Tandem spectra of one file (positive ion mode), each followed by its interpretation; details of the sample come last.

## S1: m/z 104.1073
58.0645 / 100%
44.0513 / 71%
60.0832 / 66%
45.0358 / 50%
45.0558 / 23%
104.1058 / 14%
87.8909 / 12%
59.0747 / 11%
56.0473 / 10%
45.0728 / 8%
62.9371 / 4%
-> Choline, C5H14NO, [M]+, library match (level 2). SMILES C[N+](C)(C)CCO. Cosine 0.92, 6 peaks. Observed at 30 s.

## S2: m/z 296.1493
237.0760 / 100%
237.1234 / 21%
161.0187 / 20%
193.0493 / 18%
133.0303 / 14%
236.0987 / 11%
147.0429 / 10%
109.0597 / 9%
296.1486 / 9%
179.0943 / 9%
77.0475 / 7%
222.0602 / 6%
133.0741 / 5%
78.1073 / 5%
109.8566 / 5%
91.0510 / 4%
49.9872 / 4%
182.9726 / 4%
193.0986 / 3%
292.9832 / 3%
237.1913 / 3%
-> Composition C15H22NO5+; not identified further. Observed at 33 s.

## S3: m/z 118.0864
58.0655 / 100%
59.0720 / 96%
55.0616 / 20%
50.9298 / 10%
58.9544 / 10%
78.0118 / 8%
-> Composition C5H12NO2+; not identified further. Likely class: Carboxylic acids and derivatives. Observed at 49 s.

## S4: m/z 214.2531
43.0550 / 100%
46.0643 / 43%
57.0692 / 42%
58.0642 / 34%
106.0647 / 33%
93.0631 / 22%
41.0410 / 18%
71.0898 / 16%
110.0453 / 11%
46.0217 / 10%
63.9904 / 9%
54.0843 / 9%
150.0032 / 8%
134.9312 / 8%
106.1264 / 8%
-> C14H32N+; most likely C14H31N as [M+H]+. No structure assigned. Likely class: Organonitrogen compounds. Observed at 53 s.
Ranked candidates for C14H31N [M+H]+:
N,N-Dimethyldodecylamine, CCCCCCCCCCCCN(C)C (0.33)
N,N-dimethyl-3,3-dipropylhexan-1-amine, CCCC(CCC)(CCC)CCN(C)C (0.03)
other (0.64)

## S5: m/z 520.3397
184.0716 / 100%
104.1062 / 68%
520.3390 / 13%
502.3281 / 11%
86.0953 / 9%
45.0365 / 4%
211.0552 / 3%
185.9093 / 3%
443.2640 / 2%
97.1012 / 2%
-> Lipid: LPC 18:2 (C26H50NO7P, [M+H]+). Observed at 83 s.

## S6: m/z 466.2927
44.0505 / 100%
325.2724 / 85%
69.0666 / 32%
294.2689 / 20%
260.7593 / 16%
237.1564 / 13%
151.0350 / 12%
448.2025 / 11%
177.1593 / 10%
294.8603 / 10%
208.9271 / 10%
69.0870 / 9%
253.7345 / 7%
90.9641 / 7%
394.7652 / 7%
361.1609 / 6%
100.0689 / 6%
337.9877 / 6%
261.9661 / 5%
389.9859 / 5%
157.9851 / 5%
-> [M+H]+ of LPE 17:1, C22H44NO7P (rule-based lipid annotation). Observed at 91 s.

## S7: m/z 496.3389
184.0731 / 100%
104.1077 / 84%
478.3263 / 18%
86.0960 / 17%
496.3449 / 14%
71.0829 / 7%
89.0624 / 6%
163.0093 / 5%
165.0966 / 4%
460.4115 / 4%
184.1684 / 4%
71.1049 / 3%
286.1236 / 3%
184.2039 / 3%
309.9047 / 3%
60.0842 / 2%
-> LPC 16:0, C24H50NO7P, [M+H]+; lysophosphatidylcholine by its class-specific fragments. Observed at 94 s.

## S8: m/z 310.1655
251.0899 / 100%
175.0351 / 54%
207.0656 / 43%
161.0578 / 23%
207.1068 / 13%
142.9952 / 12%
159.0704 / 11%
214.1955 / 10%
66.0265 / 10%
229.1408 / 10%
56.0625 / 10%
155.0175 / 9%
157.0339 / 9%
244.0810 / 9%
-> Composition C16H24NO5+; not identified further. Likely class: Cinnamic acids and derivatives. Observed at 109 s.

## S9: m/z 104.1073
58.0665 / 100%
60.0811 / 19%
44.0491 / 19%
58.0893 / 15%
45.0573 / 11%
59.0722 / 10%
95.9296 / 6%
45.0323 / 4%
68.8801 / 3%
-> Main product ions: 60.0811 C3H10N+, 44.0491 C2H6N+. C5H14NO, seen as [M]+. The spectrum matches Choline, C[N+](C)(C)CCO (MSI level 2). Compound class: Organic nitrogen compounds / Organonitrogen compounds. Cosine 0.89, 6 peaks. Observed at 114 s.

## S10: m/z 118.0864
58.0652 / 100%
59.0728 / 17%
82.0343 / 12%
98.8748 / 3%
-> Composition C5H12NO2+; not identified further. Observed at 181 s.

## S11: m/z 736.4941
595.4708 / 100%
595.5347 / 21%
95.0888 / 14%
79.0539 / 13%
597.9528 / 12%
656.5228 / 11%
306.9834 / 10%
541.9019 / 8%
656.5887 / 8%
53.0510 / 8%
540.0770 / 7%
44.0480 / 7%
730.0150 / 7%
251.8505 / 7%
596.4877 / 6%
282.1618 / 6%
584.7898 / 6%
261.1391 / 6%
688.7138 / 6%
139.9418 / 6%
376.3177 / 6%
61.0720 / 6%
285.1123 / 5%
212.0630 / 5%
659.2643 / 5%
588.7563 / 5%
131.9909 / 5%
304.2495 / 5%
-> Peaks explained: 656.5228 C41H70NO5+, 285.1123 C17H17O4+, 79.0539 C6H7+. Fragments are those of a phosphatidylethanolamine. Mass fits PE 36:6, C41H70NO8P, as [M+H]+. Observed at 247 s.

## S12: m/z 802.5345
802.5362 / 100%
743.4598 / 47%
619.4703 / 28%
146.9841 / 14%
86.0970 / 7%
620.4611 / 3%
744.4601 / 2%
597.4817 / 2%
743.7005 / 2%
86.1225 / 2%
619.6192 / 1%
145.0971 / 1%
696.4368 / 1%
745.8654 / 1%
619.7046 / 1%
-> Peaks explained: 743.4598 C41H69NaO8P+, 146.9841 C4H4O4P+. C44H78NNaO8P+; most likely C44H78NO8P as [M+Na]+. No structure assigned. Observed at 259 s.

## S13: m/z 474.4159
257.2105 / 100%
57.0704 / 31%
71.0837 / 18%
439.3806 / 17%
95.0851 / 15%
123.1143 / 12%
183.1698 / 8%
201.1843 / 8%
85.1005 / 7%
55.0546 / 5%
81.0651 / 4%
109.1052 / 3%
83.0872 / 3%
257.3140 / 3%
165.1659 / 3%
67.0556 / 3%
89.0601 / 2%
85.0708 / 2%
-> Head-group and chain ions give diacylglycerol: DG 12:0_12:0, C27H52O5, [M+NH4]+. Observed at 260 s.

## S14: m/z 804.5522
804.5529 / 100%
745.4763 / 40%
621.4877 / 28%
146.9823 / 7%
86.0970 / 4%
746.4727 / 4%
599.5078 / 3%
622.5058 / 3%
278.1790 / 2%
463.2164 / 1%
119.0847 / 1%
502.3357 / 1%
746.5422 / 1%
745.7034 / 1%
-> Composition C44H80NNaO8P+; not identified further. Likely class: Glycerophospholipids. Observed at 282 s.

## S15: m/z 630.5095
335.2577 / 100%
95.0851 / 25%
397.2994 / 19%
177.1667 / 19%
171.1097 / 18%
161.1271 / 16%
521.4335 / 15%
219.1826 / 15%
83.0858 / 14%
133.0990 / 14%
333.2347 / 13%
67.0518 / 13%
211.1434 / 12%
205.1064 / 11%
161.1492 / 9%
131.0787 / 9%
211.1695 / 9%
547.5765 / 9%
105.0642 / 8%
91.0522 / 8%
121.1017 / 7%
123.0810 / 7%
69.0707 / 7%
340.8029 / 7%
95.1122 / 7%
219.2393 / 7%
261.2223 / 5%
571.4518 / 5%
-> Assigned ions: 521.4335 C36H57O2+, 335.2577 C21H35O3+, 95.0851 C7H11+. [M+NH4]+ of DG 18:3_18:3, C39H64O5 (rule-based lipid annotation). Observed at 307 s.

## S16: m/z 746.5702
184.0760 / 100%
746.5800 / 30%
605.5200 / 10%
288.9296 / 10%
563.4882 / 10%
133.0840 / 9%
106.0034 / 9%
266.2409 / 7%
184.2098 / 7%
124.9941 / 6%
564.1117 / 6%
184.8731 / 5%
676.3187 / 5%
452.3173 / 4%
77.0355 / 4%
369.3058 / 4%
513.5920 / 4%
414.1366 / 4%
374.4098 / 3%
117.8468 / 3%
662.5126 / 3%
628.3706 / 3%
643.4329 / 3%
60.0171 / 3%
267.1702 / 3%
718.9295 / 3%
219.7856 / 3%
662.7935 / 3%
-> [M+H]+ of PC 33:1, C41H80NO8P. Observed at 318 s.

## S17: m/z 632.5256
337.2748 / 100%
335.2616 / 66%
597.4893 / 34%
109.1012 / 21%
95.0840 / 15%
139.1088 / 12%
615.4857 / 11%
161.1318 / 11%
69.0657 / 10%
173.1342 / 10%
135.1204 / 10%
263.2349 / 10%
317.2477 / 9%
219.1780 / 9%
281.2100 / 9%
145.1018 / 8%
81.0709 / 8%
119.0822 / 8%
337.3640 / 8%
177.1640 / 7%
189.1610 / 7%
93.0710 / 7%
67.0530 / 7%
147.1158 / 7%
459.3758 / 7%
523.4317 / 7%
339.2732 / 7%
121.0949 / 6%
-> Composition C39H70NO5+; not identified further. Likely class: Glycerolipids. Observed at 334 s.

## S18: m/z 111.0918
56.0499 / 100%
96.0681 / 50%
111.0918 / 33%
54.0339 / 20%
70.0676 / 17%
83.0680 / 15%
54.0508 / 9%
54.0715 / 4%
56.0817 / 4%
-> Composition C6H11N2+; not identified further. Observed at 351 s.

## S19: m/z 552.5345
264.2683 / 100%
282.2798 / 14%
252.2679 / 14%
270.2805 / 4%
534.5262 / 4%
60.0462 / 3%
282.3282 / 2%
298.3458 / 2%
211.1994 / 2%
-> Main product ions: 282.2798 C18H36NO+, 264.2683 C18H34N+, 252.2679 C17H34N+. Lipid: Cer 18:1;O2/17:0 (C35H69NO3, [M+H]+). Observed at 363 s.

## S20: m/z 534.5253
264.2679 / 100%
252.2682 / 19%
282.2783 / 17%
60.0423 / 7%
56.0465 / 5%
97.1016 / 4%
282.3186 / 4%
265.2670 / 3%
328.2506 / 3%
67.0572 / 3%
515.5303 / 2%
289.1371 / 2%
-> Peaks explained: 282.2783 C18H36NO+, 264.2679 C18H34N+, 252.2682 C17H34N+, 97.1016 C7H13+. Cer 18:1;O2/17:0, C35H69NO3, [M+H-H2O]+; ceramide by its class-specific fragments. Observed at 365 s.

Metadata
Sample origin: Arabidopsis thaliana
Genotype: transgenic line 133 (introduced gene)
Method: Q-TOF positive MS/MS
Study: Metabolomics Workbench ST000320 - GNPS - Single treatment gene impact on Arabidopsis metabolites
Tags: Metabolomics Workbench, ST000320, Metabolomics
